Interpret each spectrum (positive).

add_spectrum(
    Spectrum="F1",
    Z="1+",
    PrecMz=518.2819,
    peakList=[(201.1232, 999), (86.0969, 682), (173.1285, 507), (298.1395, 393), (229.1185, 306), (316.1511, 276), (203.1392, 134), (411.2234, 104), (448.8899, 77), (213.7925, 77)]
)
C22H40N5O9+; most likely C22H39N5O9 as [M+H]+. No structure assigned. (p = 0.99). RT 2.7 min.
Annotated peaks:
86.0969 C5H12N+
173.1285 C8H17N2O2+
201.1232 C9H17N2O3+
203.1392 C9H19N2O3+
229.1185 C10H17N2O4+
298.1395 C13H20N3O5+
316.1511 C13H22N3O6+

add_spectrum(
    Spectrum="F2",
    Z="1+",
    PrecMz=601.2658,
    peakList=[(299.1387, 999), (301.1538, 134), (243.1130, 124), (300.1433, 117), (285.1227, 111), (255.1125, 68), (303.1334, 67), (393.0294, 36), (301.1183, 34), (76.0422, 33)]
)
C33H37N4O7+; most likely C33H36N4O7 as [M+H]+. No structure assigned. Likely class: Tetrapyrroles and derivatives. (p = 0.94). RT 4.9 min.
Annotated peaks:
243.1130 C14H15N2O2+
255.1125 C15H15N2O2+
299.1387 C17H19N2O3+

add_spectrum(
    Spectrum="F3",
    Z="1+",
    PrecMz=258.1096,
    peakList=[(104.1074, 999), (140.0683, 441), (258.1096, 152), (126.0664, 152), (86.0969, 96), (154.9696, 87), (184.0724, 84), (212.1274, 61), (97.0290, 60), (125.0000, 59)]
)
The ion is C8H21NO6P+. Likely class: Glycerophospholipids. (p = 1.00). RT 0.4 min.
Annotated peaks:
86.0969 C5H12N+
97.0290 C5H5O2+
104.1074 C5H14NO+
125.0000 C2H6O4P+
258.1096 C8H21NO6P+ (precursor)

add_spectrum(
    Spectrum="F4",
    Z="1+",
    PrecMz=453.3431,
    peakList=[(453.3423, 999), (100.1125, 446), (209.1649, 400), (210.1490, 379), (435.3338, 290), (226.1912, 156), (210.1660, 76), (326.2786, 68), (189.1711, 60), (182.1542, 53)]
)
The ion is C24H45N4O4+. Likely class: Lactams. (p = 1.00). RT 3.1 min.
Annotated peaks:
100.1125 C6H14N+
182.1542 C11H20NO+
189.1711 C8H21N4O+
209.1649 C12H21N2O+
210.1490 C12H20NO2+
226.1912 C12H24N3O+
435.3338 C24H43N4O3+ loss of H2O
453.3423 C24H45N4O4+ (precursor)

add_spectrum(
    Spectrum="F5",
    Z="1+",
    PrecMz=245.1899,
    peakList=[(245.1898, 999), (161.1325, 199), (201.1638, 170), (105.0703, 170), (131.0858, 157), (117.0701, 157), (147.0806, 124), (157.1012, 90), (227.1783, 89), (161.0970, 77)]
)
The ion is C17H25O+. (p = 1.00). RT 5.8 min.
Annotated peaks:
105.0703 C8H9+
117.0701 C9H9+
131.0858 C10H11+
147.0806 C10H11O+ loss of C7H14
157.1012 C12H13+ loss of C5H12O
161.0970 C11H13O+ loss of C6H12
161.1325 C12H17+ loss of C5H8O
201.1638 C15H21+ loss of C2H4O
245.1898 C17H25O+ (precursor)

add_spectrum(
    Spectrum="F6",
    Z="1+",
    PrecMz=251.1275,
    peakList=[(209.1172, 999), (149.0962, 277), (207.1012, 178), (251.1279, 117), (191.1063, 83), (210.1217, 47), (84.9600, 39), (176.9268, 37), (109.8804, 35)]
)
C14H19O4+; most likely C14H18O4 as [M+H]+. No structure assigned. (p = 0.93). RT 4.4 min.
Candidates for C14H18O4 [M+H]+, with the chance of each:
(4-acetyloxy-2,3,5,6-tetramethylphenyl) acetate, CC(=O)Oc1c(C)c(C)c(OC(C)=O)c(C)c1C 0.36
CC(=O)Oc1c(C)c(C)c2c(c1C)CCC(O)O2 0.07
[4-hydroxy-2,3,5-trimethyl-6-(2-oxopropyl)phenyl] acetate, CC(=O)Cc1c(C)c(O)c(C)c(C)c1OC(C)=O 0.05
[4-(acetyloxymethyl)-2,5-dimethylphenyl]methyl acetate, CC(=O)OCc1cc(C)c(COC(C)=O)cc1C 0.04
other 0.48
Annotated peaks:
149.0962 C10H13O+
191.1063 C12H15O2+ loss of C2H4O2
207.1012 C12H15O3+ loss of C2H4O
209.1172 C12H17O3+ loss of C2H2O
251.1279 C14H19O4+ (precursor)

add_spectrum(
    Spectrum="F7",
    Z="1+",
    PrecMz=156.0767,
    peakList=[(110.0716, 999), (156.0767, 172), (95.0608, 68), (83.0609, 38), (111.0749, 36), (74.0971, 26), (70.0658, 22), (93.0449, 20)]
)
The ion is C6H10N3O2+. Likely class: Carboxylic acids and derivatives. (p = 1.00). RT 0.3 min.
Annotated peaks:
95.0608 C5H7N2+ loss of CH3NO2
110.0716 C5H8N3+ loss of CH2O2
156.0767 C6H10N3O2+ (precursor)

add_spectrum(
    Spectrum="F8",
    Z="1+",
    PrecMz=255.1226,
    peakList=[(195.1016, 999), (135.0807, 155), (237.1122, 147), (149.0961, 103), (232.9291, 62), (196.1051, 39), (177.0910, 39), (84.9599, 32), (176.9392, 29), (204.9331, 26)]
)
C13H19O5+; most likely C13H18O5 as [M+H]+. No structure assigned. (p = 0.97). RT 4.1 min.
Candidates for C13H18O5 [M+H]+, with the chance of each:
3,4-dimethyl-5-carboxyethyl-2-furanbutanoic acid, Cc1c(CCCC(=O)O)oc(CCC(=O)O)c1C 0.49
4-methyl-5-carboxyethyl-2-furanpentanoic acid, Cc1cc(CCCCC(=O)O)oc1CCC(=O)O 0.11
other 0.40
Annotated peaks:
135.0807 C9H11O+
149.0961 C10H13O+
195.1016 C11H15O3+ loss of C2H4O2
237.1122 C13H17O4+ loss of H2O

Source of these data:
Organism or sample type: Rattus norvegicus
MS platform: Q Exactive
Study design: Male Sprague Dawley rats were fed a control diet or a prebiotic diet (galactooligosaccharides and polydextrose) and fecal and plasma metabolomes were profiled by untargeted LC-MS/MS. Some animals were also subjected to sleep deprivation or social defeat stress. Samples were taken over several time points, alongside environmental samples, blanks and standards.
Sleep: sleep deprivation
Method: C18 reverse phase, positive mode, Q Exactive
Treatment: prebiotic diet (GOS and polydextrose)
Latitude and longitude as deposited: 42.06 N, 87.67 W
Time: time point 4
Strain: Sprague Dawley
Extract: methanol-water methanol-water (4:1)
Material: blood plasma
Title: ONR Primary - Stool and Plasma
Accession: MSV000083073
